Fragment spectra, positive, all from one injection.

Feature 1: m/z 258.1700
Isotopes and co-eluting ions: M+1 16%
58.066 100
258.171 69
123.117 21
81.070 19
C13H24NO4+; most likely C13H23NO4 as [M+H]+. No structure assigned. Eluted at 343 s. Collision energy 35.
Annotated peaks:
58.066 C3H8N+
81.070 C6H9+
123.117 C9H15+
258.171 C13H24NO4+ precursor
Candidates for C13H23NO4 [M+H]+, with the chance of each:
0.22 4-oxo-4-(2,2,6,6-tetramethylpiperidin-4-yl)oxybutanoic acid, CC1(C)CC(OC(=O)CCC(=O)O)CC(C)(C)N1
0.07 COC(=O)CC(=O)OC1CC(C)(C)NC(C)(C)C1
0.71 something else

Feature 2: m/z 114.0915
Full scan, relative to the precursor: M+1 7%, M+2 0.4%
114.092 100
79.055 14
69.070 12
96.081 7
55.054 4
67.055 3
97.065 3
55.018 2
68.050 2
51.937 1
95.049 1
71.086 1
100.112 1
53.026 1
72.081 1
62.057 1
Composition C6H12NO+; not identified further. Eluted at 343 s. Collision energy 35.
Annotated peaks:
55.018 C3H3O+
55.054 C4H7+
67.055 C5H7+
68.050 C4H6N+
69.070 C5H9+
71.086 C5H11+
72.081 C4H10N+
79.055 C6H7+
96.081 C6H10N+
97.065 C6H9O+
114.092 C6H12NO+ precursor

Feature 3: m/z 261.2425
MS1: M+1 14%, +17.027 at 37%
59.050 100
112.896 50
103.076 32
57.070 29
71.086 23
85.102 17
C15H33O3+; most likely C15H32O3 as [M+H]+. No structure assigned. Likely class: Organooxygen compounds. Eluted at 343 s. Collision energy 35.
Annotated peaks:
57.070 C4H9+
59.050 C3H7O+
71.086 C5H11+
85.102 C6H13+
103.076 C5H11O2+
Candidates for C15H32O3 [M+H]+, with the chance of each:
0.45 1-[2-(2-methoxyethoxy)ethoxy]decane, CCCCCCCCCCOCCOCCOC
0.55 something else

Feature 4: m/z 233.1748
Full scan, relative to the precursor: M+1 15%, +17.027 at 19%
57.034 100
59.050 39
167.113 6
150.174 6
Composition C12H25O4+; not identified further. Eluted at 339 s. Collision energy 35.
Annotated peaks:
57.034 C3H5O+
59.050 C3H7O+
Candidates, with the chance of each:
0.07 CC=COC(C)COCC(C)OCC(C)O as [M+H]+ (in silico)
0.06 3-[3-(3-prop-2-enoxypropoxy)propoxy]propan-1-ol, C=CCOCCCOCCCOCCCO as [M+H]+
0.05 Tetrapropylene glycol, CC(O)COC(C)COC(C)COC(C)CO as [M+H-H2O]+
0.82 something else

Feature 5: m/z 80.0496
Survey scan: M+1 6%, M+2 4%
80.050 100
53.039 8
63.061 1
Composition C5H6N+; not identified further. Eluted at 341 s. Collision energy 35.
Annotated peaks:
53.039 C4H5+
80.050 C5H6N+ precursor

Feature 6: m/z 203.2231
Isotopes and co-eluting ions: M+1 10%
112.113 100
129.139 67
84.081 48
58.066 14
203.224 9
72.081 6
[M+H]+ of Spermine (C10H26N4); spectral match. NCCCNCCCCNCCCN. Class: Organonitrogen compounds. Eluted at 341 s. Collision energy 35.
Annotated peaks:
58.066 C3H8N+
72.081 C4H10N+
84.081 C5H10N+
129.139 C7H17N2+
203.224 C10H27N4+ precursor

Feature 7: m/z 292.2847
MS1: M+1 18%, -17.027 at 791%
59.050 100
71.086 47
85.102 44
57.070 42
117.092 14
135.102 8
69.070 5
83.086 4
C16H38NO3+; most likely C16H34O3 as [M+NH4]+. No structure assigned. Eluted at 340 s. Collision energy 35.
Annotated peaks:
57.070 C4H9+
59.050 C3H7O+
69.070 C5H9+
71.086 C5H11+
83.086 C6H11+
85.102 C6H13+
117.092 C6H13O2+
135.102 C6H15O3+

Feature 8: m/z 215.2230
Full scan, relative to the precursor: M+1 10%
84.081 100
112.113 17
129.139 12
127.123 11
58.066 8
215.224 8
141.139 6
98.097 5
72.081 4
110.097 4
C11H27N4+; most likely C11H26N4 as [M+H]+. No structure assigned. Likely class: Organonitrogen compounds. Eluted at 341 s. Collision energy 35.
Annotated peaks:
58.066 C3H8N+
72.081 C4H10N+
84.081 C5H10N+
98.097 C6H12N+
110.097 C7H12N+
112.113 C7H14N+
127.123 C7H15N2+
129.139 C7H17N2+
141.139 C8H17N2+
215.224 C11H27N4+ precursor
Candidates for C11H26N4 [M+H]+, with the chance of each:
0.23 C=NCCCNCCCCNCCCN
0.06 1,4,8,12-tetrazacyclopentadecane, C1CNCCCNCCNCCCNC1
0.04 1,4,7,11-tetrazacyclopentadecane, C1CCNCCNCCNCCCNC1
0.67 something else

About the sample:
Sample origin: Vibrio cholerae
MS platform: Thermo Fusion Orbitrap
Strain: N16961 background
Method: hilic pos
Material: bacterial cells
Sample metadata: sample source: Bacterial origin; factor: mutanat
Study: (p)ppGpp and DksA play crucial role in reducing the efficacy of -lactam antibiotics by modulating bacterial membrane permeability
